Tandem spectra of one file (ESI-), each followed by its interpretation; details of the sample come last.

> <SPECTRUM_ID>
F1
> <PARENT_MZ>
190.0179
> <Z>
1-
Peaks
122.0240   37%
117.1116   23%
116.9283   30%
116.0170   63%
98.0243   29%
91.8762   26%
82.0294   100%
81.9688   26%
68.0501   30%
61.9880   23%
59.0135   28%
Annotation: Tentative composition C6H8NO4S-. Retention 2.3 min. Energy setting: 35.
Assigned peaks: m/z 122.0240 C6H4NO2- (loss of H4O2S) | m/z 116.0170 C4H6NOS- (loss of C2H2O3) | m/z 98.0243 C4H4NO2- (loss of C2H4O2S) | m/z 82.0294 C4H4NO- | m/z 68.0501 C4H6N- | m/z 59.0135 C2H3O2-

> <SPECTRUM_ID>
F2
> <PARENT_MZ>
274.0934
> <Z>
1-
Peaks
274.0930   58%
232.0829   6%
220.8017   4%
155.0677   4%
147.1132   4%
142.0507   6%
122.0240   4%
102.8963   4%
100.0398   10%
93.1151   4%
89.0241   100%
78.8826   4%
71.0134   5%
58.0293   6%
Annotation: Ion C11H16NO7-, likely [M-H]- of C11H17NO7; structure open. Retention 2.3 min. Energy setting: 35.
Structure candidates for C11H17NO7 [M-H]-, most likely first: CC(O)=NC1C2OCC(O2)C(O)C1OC(C)C(=O)O: 0.43 | CC(=O)NC1C2COC(O2)C(O)C1OC(C)C(=O)O: 0.06 | none of these: 0.51
Assigned peaks: m/z 274.0930 C11H16NO7- precursor | m/z 142.0507 C6H8NO3- | m/z 100.0398 C4H6NO2- | m/z 89.0241 C3H5O3- | m/z 71.0134 C3H3O2- | m/z 58.0293 C2H4NO-

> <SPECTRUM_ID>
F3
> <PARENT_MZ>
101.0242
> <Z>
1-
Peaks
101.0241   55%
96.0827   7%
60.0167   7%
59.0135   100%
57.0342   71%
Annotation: The ion is C4H5O3-. Retention 2.3 min. Energy setting: 35.
Assigned peaks: m/z 101.0241 C4H5O3- precursor | m/z 59.0135 C2H3O2- (loss of C2H2O) | m/z 57.0342 C3H5O- (loss of CO2)

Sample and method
Organism or sample type: Vibrio cholerae
MS platform: Thermo Fusion Orbitrap
Method: hilic neg
Material: bacterial cells
Strain: N16961 background
Sample: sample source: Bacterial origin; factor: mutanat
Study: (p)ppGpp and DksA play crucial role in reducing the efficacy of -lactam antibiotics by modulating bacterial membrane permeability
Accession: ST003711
